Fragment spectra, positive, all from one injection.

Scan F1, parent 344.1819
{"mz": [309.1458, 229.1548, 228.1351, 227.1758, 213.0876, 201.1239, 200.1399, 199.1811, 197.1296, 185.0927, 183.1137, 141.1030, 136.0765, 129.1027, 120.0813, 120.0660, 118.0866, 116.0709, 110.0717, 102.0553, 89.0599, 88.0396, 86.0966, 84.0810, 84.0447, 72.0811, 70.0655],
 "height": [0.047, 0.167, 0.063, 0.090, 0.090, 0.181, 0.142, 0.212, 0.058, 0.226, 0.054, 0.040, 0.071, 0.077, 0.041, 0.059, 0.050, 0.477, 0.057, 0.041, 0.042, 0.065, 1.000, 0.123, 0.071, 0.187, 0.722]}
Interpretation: C15H26N3O6+; most likely C15H25N3O6 as [M+H]+. No structure assigned. Retention time: 102 s.
Assigned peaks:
70.0655 = C4H8N+
72.0811 = C4H10N+
84.0447 = C4H6NO+
84.0810 = C5H10N+
86.0966 = C5H12N+
88.0396 = C3H6NO2+
89.0599 = C4H9O2+
102.0553 = C4H8NO2+
110.0717 = C5H8N3+
116.0709 = C5H10NO2+
118.0866 = C5H12NO2+
120.0660 = C4H10NO3+
120.0813 = C8H10N+
129.1027 = C6H13N2O+
136.0765 = C8H10NO+
141.1030 = C7H13N2O+
183.1137 = C9H15N2O2+
185.0927 = C8H13N2O3+
197.1296 = C10H17N2O2+
199.1811 = C11H23N2O+
200.1399 = C9H18N3O2+
201.1239 = C9H17N2O3+
213.0876 = C9H13N2O4+
227.1758 = C12H23N2O2+
228.1351 = C10H18N3O3+
229.1548 = C11H21N2O3+
309.1458 = C15H21N2O5+ loss of H2O + NH3

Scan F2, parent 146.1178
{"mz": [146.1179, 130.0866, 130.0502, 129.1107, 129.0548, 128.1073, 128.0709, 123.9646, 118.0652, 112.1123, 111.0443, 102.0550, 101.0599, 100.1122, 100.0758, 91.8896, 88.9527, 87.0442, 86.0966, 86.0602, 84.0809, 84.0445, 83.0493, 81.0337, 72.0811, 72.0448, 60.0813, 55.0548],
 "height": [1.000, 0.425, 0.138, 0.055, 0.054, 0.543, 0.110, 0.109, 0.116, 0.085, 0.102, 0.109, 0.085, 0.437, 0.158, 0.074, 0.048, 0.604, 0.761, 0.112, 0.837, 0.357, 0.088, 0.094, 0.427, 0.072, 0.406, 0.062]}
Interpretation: Ion formula C7H16NO2+; adduct and structure open. Retention time: 116 s.
Assigned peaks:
55.0548 = C4H7+ loss of C3H9NO2
60.0813 = C3H10N+ loss of C4H6O2
72.0448 = C3H6NO+ loss of C4H10O
72.0811 = C4H10N+ loss of C3H6O2
83.0493 = C5H7O+ loss of C2H9NO
84.0445 = C4H6NO+ loss of C3H10O
84.0809 = C5H10N+ loss of C2H6O2
86.0602 = C4H8NO+ loss of C3H8O
86.0966 = C5H12N+ loss of C2H4O2
87.0442 = C4H7O2+ loss of C3H9N
100.0758 = C5H10NO+ loss of C2H6O
100.1122 = C6H14N+ loss of CH2O2
101.0599 = C5H9O2+ loss of C2H7N
102.0550 = C4H8NO2+ loss of C3H8
128.1073 = C7H14NO+ loss of H2O
130.0866 = C6H12NO2+ loss of CH4
146.1179 = C7H16NO2+ (precursor)

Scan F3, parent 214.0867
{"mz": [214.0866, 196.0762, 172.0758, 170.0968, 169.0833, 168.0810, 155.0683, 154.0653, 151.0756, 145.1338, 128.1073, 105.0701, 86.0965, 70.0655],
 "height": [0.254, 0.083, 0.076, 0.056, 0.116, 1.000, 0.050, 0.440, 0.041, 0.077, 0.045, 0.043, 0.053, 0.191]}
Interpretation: Ion formula C13H12NO2+; adduct and structure open. Retention time: 137 s.
Assigned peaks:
105.0701 = C8H9+
154.0653 = C11H8N+ loss of C2H4O2
168.0810 = C12H10N+ loss of CH2O2
170.0968 = C12H12N+ loss of CO2
172.0758 = C11H10NO+ loss of C2H2O
196.0762 = C13H10NO+ loss of H2O
214.0866 = C13H12NO2+ (precursor)

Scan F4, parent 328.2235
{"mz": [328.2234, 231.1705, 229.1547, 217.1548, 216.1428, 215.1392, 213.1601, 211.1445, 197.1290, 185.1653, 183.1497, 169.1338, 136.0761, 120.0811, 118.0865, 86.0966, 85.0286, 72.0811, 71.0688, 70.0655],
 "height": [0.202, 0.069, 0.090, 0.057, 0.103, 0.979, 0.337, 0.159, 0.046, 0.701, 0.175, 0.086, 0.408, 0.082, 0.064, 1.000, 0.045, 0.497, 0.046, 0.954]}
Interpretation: C16H30N3O4+; most likely C16H29N3O4 as [M+H]+. No structure assigned. Likely class: Carboxylic acids and derivatives. Retention time: 139 s.
Assigned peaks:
70.0655 = C4H8N+
72.0811 = C4H10N+
85.0286 = C4H5O2+
86.0966 = C5H12N+
118.0865 = C5H12NO2+
120.0811 = C8H10N+
136.0761 = C8H10NO+
169.1338 = C9H17N2O+
183.1497 = C10H19N2O+
185.1653 = C10H21N2O+
197.1290 = C10H17N2O2+
211.1445 = C11H19N2O2+
213.1601 = C11H21N2O2+
215.1392 = C10H19N2O3+
217.1548 = C10H21N2O3+
229.1547 = C11H21N2O3+ loss of C5H9NO
231.1705 = C11H23N2O3+ loss of C5H7NO
328.2234 = C16H30N3O4+ (precursor)
Chance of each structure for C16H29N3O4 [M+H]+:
Ile-Val-Pro, CCC(C)C(N)C(=O)NC(C(=O)N1CCCC1C(=O)O)C(C)C 0.08
Leu-Val-Pro, CC(C)CC(N)C(=O)NC(C(=O)N1CCCC1C(=O)O)C(C)C 0.05
none of these 0.87

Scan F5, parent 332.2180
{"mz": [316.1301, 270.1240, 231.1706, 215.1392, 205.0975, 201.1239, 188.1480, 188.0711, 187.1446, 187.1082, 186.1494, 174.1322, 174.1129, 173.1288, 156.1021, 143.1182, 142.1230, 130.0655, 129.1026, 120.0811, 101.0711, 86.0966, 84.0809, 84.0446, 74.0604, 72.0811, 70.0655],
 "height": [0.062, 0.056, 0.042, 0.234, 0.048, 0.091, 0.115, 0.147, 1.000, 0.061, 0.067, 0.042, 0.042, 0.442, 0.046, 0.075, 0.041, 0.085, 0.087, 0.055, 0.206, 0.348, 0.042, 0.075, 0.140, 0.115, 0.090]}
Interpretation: C15H30N3O5+; most likely C15H29N3O5 as [M+H]+. No structure assigned. Retention time: 126 s.
Assigned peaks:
70.0655 = C4H8N+
72.0811 = C4H10N+
74.0604 = C3H8NO+
84.0446 = C4H6NO+
84.0809 = C5H10N+
86.0966 = C5H12N+
101.0711 = C4H9N2O+
120.0811 = C8H10N+
129.1026 = C6H13N2O+
130.0655 = C9H8N+
142.1230 = C8H16NO+
143.1182 = C7H15N2O+
156.1021 = C8H14NO2+
173.1288 = C8H17N2O2+
174.1129 = C8H16NO3+
186.1494 = C10H20NO2+
187.1082 = C8H15N2O3+
187.1446 = C9H19N2O2+
201.1239 = C9H17N2O3+
215.1392 = C10H19N2O3+
231.1706 = C11H23N2O3+
Chance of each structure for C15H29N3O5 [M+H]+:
Thr-Leu-Val, CC(C)CC(NC(=O)C(N)C(C)O)C(=O)NC(C(=O)O)C(C)C 0.16
Thr-Ile-Val, CCC(C)C(NC(=O)C(N)C(C)O)C(=O)NC(C(=O)O)C(C)C 0.11
none of these 0.73

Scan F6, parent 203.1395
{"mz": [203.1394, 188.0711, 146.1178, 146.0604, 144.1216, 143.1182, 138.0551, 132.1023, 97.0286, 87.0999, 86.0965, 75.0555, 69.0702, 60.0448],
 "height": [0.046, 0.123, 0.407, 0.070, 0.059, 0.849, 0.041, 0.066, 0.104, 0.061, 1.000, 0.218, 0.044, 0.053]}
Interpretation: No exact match. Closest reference: Gly-Ile, CCC(C)C(NC(=O)CN)C(=O)O ([M+H]+ 189.1234), shifted by +14.0157 (+CH2). Formula C9H18N2O3, [M+H]+. Likely change: one more CH2 (methylated form or homolog). Treat the relationship as a lead only. Retention time: 104 s.
Assigned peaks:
60.0448 = C2H6NO+
69.0702 = C5H9+
75.0555 = C2H7N2O+
86.0965 = C5H12N+
132.1023 = C6H14NO2+ loss of C3H5NO
143.1182 = C7H15N2O+ loss of C2H4O2
146.1178 = C7H16NO2+ loss of C2H3NO
203.1394 = C9H19N2O3+ (precursor)

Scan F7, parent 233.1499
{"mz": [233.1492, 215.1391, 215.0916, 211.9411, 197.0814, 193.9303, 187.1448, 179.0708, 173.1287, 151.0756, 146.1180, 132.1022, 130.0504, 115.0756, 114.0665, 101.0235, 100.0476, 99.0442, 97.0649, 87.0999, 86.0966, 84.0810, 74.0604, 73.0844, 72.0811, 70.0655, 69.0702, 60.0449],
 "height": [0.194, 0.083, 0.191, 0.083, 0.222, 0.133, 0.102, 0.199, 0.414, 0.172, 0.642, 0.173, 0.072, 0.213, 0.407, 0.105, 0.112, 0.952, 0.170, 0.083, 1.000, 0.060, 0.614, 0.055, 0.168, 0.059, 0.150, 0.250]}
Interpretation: Ion formula C10H21N2O4+; adduct and structure open. Retention time: 99 s.
Assigned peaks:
60.0449 = C2H6NO+
69.0702 = C5H9+
70.0655 = C4H8N+
72.0811 = C4H10N+
74.0604 = C3H8NO+
84.0810 = C5H10N+
86.0966 = C5H12N+
97.0649 = C6H9O+
99.0442 = C5H7O2+
101.0235 = C4H5O3+
115.0756 = C6H11O2+
130.0504 = C5H8NO3+
132.1022 = C6H14NO2+
146.1180 = C7H16NO2+ loss of C3H5NO2
151.0756 = C9H11O2+ loss of CH10N2O2
173.1287 = C8H17N2O2+ loss of C2H4O2
187.1448 = C9H19N2O2+ loss of CH2O2
215.1391 = C10H19N2O3+ loss of H2O
233.1492 = C10H21N2O4+ (precursor)

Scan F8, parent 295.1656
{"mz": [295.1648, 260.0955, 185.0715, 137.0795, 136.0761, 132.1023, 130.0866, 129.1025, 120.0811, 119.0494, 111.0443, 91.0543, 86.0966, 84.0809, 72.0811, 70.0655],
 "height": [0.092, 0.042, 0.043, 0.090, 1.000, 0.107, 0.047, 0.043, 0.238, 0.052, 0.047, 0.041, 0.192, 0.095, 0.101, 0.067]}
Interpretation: [M+H]+ of C15H22N2O4: H-Tyr-Ile-OH, CCC(C)C(NC(=O)C(N)Cc1ccc(O)cc1)C(=O)O, or an isomer much like it. Likely class: Carboxylic acids and derivatives. Retention time: 138 s.
Assigned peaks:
70.0655 = C4H8N+
72.0811 = C4H10N+
84.0809 = C5H10N+
86.0966 = C5H12N+
91.0543 = C7H7+
111.0443 = C6H7O2+
119.0494 = C8H7O+
120.0811 = C8H10N+
129.1025 = C6H13N2O+
130.0866 = C6H12NO2+
132.1023 = C6H14NO2+
136.0761 = C8H10NO+
295.1648 = C15H23N2O4+ (precursor)
Chance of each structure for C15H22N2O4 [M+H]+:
H-Tyr-Ile-OH, CCC(C)C(NC(=O)C(N)Cc1ccc(O)cc1)C(=O)O 0.13
H-Tyr-Leu-OH, CC(C)CC(NC(=O)C(N)Cc1ccc(O)cc1)C(=O)O 0.09
none of these 0.78

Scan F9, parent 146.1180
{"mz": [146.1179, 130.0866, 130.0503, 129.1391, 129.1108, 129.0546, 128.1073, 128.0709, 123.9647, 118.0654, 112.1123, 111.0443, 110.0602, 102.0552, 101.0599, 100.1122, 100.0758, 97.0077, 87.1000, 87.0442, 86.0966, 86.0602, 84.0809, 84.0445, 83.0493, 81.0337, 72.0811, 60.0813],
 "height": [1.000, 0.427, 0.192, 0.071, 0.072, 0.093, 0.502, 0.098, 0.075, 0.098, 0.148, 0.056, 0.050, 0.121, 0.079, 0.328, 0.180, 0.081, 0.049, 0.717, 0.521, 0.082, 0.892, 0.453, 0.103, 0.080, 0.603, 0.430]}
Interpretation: Ion formula C7H16NO2+; adduct and structure open. Retention time: 99 s.
Assigned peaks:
60.0813 = C3H10N+ loss of C4H6O2
72.0811 = C4H10N+ loss of C3H6O2
83.0493 = C5H7O+ loss of C2H9NO
84.0445 = C4H6NO+ loss of C3H10O
84.0809 = C5H10N+ loss of C2H6O2
86.0602 = C4H8NO+ loss of C3H8O
86.0966 = C5H12N+ loss of C2H4O2
87.0442 = C4H7O2+ loss of C3H9N
100.0758 = C5H10NO+ loss of C2H6O
100.1122 = C6H14N+ loss of CH2O2
101.0599 = C5H9O2+ loss of C2H7N
102.0552 = C4H8NO2+ loss of C3H8
128.1073 = C7H14NO+ loss of H2O
130.0866 = C6H12NO2+ loss of CH4
146.1179 = C7H16NO2+ (precursor)

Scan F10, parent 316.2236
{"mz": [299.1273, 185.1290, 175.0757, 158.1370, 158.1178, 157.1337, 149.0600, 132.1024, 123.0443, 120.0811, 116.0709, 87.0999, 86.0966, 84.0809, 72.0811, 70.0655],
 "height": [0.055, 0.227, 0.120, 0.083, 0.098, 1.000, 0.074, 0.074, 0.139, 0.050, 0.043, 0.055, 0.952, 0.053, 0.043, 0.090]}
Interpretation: C15H30N3O4+; most likely C15H29N3O4 as [M+H]+. No structure assigned. Retention time: 148 s.
Assigned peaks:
70.0655 = C4H8N+
72.0811 = C4H10N+
84.0809 = C5H10N+
86.0966 = C5H12N+
116.0709 = C5H10NO2+
120.0811 = C8H10N+
123.0443 = C7H7O2+
132.1024 = C6H14NO2+
149.0600 = C9H9O2+
157.1337 = C8H17N2O+
158.1178 = C8H16NO2+
185.1290 = C9H17N2O2+
Chance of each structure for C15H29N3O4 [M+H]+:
Ala-Ile-Ile, CCC(C)C(NC(=O)C(NC(=O)C(C)N)C(C)CC)C(=O)O 0.08
Ala-Ile-Leu, CCC(C)C(NC(=O)C(C)N)C(=O)NC(CC(C)C)C(=O)O 0.06
Ala-Leu-Ile, CCC(C)C(NC(=O)C(CC(C)C)NC(=O)C(C)N)C(=O)O 0.05
Ala-Leu-Leu, CC(C)CC(NC(=O)C(CC(C)C)NC(=O)C(C)N)C(=O)O 0.03
none of these 0.78

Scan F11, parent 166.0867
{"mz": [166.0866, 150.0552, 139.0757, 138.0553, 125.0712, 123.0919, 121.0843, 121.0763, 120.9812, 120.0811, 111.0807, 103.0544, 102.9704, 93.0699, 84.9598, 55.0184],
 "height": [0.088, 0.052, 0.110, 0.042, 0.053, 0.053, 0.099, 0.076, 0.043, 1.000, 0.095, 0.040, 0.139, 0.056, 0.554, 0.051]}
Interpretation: Ion formula C9H12NO2+; adduct and structure open. May be an in-source fragment. Retention time: 119 s.
Assigned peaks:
55.0184 = C3H3O+
93.0699 = C7H9+ loss of C2H3NO2
103.0544 = C8H7+ loss of CH5NO2
111.0807 = C7H11O+ loss of C2HNO
120.0811 = C8H10N+ loss of CH2O2
138.0553 = C7H8NO2+ loss of C2H4
139.0757 = C8H11O2+ loss of HCN
150.0552 = C8H8NO2+ loss of CH4
166.0866 = C9H12NO2+ (precursor)

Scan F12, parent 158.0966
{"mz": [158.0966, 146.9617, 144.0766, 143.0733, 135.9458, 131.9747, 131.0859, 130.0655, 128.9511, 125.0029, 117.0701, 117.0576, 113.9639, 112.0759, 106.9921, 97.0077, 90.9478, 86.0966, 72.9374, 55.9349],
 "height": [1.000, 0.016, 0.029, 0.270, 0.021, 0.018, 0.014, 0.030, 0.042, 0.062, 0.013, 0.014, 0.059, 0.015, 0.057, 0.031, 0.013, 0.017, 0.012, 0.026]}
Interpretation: Ion formula C11H12N+; adduct and structure open. May be an in-source fragment. Retention time: 123 s.
Assigned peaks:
117.0701 = C9H9+ loss of C2H3N
130.0655 = C9H8N+ loss of C2H4
131.0859 = C10H11+ loss of HCN
143.0733 = C10H9N+•
158.0966 = C11H12N+ (precursor)

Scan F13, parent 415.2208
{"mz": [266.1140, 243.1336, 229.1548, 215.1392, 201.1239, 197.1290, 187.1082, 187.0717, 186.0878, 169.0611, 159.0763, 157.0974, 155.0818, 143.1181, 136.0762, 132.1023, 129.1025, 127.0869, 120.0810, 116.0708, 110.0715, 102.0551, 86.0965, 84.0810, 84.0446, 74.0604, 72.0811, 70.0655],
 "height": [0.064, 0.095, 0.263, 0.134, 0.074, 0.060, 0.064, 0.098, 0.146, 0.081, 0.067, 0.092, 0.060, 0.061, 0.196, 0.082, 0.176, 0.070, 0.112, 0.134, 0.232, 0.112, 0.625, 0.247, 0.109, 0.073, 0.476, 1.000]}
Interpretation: C18H31N4O7+; most likely C18H30N4O7 as [M+H]+. No structure assigned. Likely class: Polypeptides. Retention time: 128 s.
Assigned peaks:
70.0655 = C4H8N+
72.0811 = C4H10N+
74.0604 = C3H8NO+
84.0446 = C4H6NO+
84.0810 = C5H10N+
86.0965 = C5H12N+
102.0551 = C4H8NO2+
110.0715 = C5H8N3+
116.0708 = C5H10NO2+
120.0810 = C8H10N+
127.0869 = C6H11N2O+
129.1025 = C6H13N2O+
132.1023 = C6H14NO2+
136.0762 = C8H10NO+
143.1181 = C7H15N2O+
155.0818 = C7H11N2O2+
157.0974 = C7H13N2O2+
159.0763 = C6H11N2O3+
169.0611 = C7H9N2O3+
186.0878 = C7H12N3O3+
187.0717 = C7H11N2O4+
187.1082 = C8H15N2O3+
197.1290 = C10H17N2O2+
201.1239 = C9H17N2O3+
215.1392 = C10H19N2O3+
229.1548 = C11H21N2O3+
243.1336 = C11H19N2O4+
266.1140 = C12H16N3O4+
Chance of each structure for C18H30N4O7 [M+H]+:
CCC(C)C(NC(=O)C(CCC(=O)O)NC(=O)CNC(=O)C1CCCN1)C(=O)O (in silico) 0.10
CC(C)CC(NC(=O)C(CCC(=O)O)NC(=O)CNC(=O)C1CCCN1)C(=O)O (in silico) 0.09
none of these 0.81

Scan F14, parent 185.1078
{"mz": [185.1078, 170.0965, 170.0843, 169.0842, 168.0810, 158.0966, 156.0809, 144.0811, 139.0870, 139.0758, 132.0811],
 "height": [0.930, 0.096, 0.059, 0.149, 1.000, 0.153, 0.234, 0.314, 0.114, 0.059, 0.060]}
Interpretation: Ion formula C12H13N2+; adduct and structure open. Retention time: 123 s.
Assigned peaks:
132.0811 = C9H10N+ loss of C3H3N
144.0811 = C10H10N+ loss of C2H3N
156.0809 = C11H10N+ loss of CH3N
158.0966 = C11H12N+ loss of HCN
168.0810 = C12H10N+ loss of NH3
185.1078 = C12H13N2+ (precursor)

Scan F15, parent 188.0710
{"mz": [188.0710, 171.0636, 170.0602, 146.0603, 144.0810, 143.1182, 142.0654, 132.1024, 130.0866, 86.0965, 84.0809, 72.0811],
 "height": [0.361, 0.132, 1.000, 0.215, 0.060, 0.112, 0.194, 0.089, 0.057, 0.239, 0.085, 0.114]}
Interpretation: Ion formula C11H10NO2+; adduct and structure open. Retention time: 110 s.
Assigned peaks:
142.0654 = C10H8N+ loss of CH2O2
144.0810 = C10H10N+ loss of CO2
146.0603 = C9H8NO+ loss of C2H2O
170.0602 = C11H8NO+ loss of H2O
188.0710 = C11H10NO2+ (precursor)

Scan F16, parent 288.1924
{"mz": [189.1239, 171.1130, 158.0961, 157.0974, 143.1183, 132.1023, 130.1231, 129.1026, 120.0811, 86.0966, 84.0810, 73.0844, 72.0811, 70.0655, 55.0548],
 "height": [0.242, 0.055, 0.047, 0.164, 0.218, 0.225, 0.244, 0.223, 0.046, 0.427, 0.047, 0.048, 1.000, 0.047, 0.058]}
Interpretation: C13H26N3O4+; most likely C13H25N3O4 as [M+H]+. No structure assigned. Likely class: Polypeptides. Retention time: 132 s.
Assigned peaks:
55.0548 = C4H7+
70.0655 = C4H8N+
72.0811 = C4H10N+
84.0810 = C5H10N+
86.0966 = C5H12N+
120.0811 = C8H10N+
129.1026 = C6H13N2O+
130.1231 = C7H16NO+
132.1023 = C6H14NO2+
143.1183 = C7H15N2O+
157.0974 = C7H13N2O2+
158.0961 = C11H12N+
171.1130 = C8H15N2O2+
189.1239 = C8H17N2O3+ loss of C5H9NO
Chance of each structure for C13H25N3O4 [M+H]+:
Val-Gly-Ile, CCC(C)C(NC(=O)CNC(=O)C(N)C(C)C)C(=O)O 0.36
Val-Gly-Leu, CC(C)CC(NC(=O)CNC(=O)C(N)C(C)C)C(=O)O 0.09
none of these 0.55

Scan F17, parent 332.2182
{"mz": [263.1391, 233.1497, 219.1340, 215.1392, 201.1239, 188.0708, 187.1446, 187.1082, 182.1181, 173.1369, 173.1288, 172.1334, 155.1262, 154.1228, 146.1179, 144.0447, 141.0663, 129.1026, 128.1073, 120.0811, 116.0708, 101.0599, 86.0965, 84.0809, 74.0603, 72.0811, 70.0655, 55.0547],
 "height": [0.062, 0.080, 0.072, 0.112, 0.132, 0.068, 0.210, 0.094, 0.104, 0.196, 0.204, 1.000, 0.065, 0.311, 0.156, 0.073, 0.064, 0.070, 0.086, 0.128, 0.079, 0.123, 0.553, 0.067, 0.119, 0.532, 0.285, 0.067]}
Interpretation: C15H30N3O5+; most likely C15H29N3O5 as [M+H]+. No structure assigned. Retention time: 136 s.
Assigned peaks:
55.0547 = C4H7+
70.0655 = C4H8N+
72.0811 = C4H10N+
74.0603 = C3H8NO+
84.0809 = C5H10N+
86.0965 = C5H12N+
101.0599 = C5H9O2+
116.0708 = C5H10NO2+
120.0811 = C8H10N+
128.1073 = C7H14NO+
129.1026 = C6H13N2O+
141.0663 = C6H9N2O2+
144.0447 = C9H6NO+
146.1179 = C7H16NO2+
154.1228 = C9H16NO+
172.1334 = C9H18NO2+
173.1288 = C8H17N2O2+
182.1181 = C10H16NO2+
187.1082 = C8H15N2O3+
187.1446 = C9H19N2O2+
201.1239 = C9H17N2O3+
215.1392 = C10H19N2O3+
219.1340 = C9H19N2O4+
233.1497 = C10H21N2O4+ loss of C5H9NO

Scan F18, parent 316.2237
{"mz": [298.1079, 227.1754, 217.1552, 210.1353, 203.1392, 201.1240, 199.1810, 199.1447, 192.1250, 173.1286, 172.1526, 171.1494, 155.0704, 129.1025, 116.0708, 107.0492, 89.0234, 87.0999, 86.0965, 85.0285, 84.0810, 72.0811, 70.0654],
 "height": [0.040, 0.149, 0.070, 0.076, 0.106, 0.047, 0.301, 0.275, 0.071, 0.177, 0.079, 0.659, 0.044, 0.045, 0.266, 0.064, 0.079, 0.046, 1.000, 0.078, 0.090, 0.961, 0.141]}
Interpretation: C15H30N3O4+; most likely C15H29N3O4 as [M+H]+. No structure assigned. Retention time: 103 s.
Assigned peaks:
70.0654 = C4H8N+
72.0811 = C4H10N+
84.0810 = C5H10N+
85.0285 = C4H5O2+
86.0965 = C5H12N+
89.0234 = C3H5O3+
107.0492 = C7H7O+
116.0708 = C5H10NO2+
129.1025 = C6H13N2O+
155.0704 = C8H11O3+
171.1494 = C9H19N2O+
173.1286 = C8H17N2O2+
199.1447 = C10H19N2O2+
199.1810 = C11H23N2O+
201.1240 = C9H17N2O3+
203.1392 = C9H19N2O3+
217.1552 = C10H21N2O3+ loss of C5H9NO
227.1754 = C12H23N2O2+ loss of C3H7NO2

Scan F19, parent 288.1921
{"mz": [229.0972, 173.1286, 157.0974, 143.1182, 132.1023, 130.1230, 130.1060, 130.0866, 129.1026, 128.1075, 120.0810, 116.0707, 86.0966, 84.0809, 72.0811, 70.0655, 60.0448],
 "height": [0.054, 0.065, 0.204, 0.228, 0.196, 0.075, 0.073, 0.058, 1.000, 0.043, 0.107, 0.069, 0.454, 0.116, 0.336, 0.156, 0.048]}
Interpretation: C13H26N3O4+; most likely C13H25N3O4 as [M+H]+. No structure assigned. Retention time: 121 s.
Assigned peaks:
60.0448 = C2H6NO+
70.0655 = C4H8N+
72.0811 = C4H10N+
84.0809 = C5H10N+
86.0966 = C5H12N+
116.0707 = C5H10NO2+
120.0810 = C8H10N+
128.1075 = C7H14NO+
129.1026 = C6H13N2O+
130.0866 = C6H12NO2+
130.1230 = C7H16NO+
132.1023 = C6H14NO2+
143.1182 = C7H15N2O+
157.0974 = C7H13N2O2+
173.1286 = C8H17N2O2+
Chance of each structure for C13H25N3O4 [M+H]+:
Gly-Ile-Val, CCC(C)C(NC(=O)CN)C(=O)NC(C(=O)O)C(C)C 0.07
Gly-Val-Ile, CCC(C)C(NC(=O)C(NC(=O)CN)C(C)C)C(=O)O 0.06
none of these 0.87

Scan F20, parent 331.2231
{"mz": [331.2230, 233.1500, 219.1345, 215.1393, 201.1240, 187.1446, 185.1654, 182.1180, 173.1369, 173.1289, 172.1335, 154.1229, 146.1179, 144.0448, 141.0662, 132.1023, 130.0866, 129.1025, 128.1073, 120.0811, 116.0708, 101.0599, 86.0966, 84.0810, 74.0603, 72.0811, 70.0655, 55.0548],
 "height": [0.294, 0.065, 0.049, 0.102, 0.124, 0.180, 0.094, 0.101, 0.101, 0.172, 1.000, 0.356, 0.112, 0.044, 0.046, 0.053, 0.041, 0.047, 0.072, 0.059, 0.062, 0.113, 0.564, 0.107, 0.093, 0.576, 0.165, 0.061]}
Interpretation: C16H31N2O5+; most likely C16H30N2O5 as [M+H]+. No structure assigned. Likely class: Carboxylic acids and derivatives. Retention time: 138 s.
Assigned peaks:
55.0548 = C4H7+
70.0655 = C4H8N+
72.0811 = C4H10N+
74.0603 = C3H8NO+
84.0810 = C5H10N+
86.0966 = C5H12N+
101.0599 = C5H9O2+
116.0708 = C5H10NO2+
120.0811 = C8H10N+
128.1073 = C7H14NO+
129.1025 = C6H13N2O+
130.0866 = C6H12NO2+
132.1023 = C6H14NO2+
141.0662 = C6H9N2O2+
144.0448 = C9H6NO+
146.1179 = C7H16NO2+
154.1229 = C9H16NO+
172.1335 = C9H18NO2+
173.1289 = C8H17N2O2+
182.1180 = C10H16NO2+
185.1654 = C10H21N2O+
187.1446 = C9H19N2O2+
201.1240 = C9H17N2O3+
215.1393 = C10H19N2O3+
219.1345 = C9H19N2O4+
233.1500 = C10H21N2O4+ loss of C6H10O
331.2230 = C16H31N2O5+ (precursor)

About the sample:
Sample origin: Homo sapiens
Instrument: Q Exactive
Preparation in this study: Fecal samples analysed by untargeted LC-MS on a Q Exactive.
Clinical group: inflammatory bowel disease
Material: feces
Study: IBD Stool Samples Metabolomics
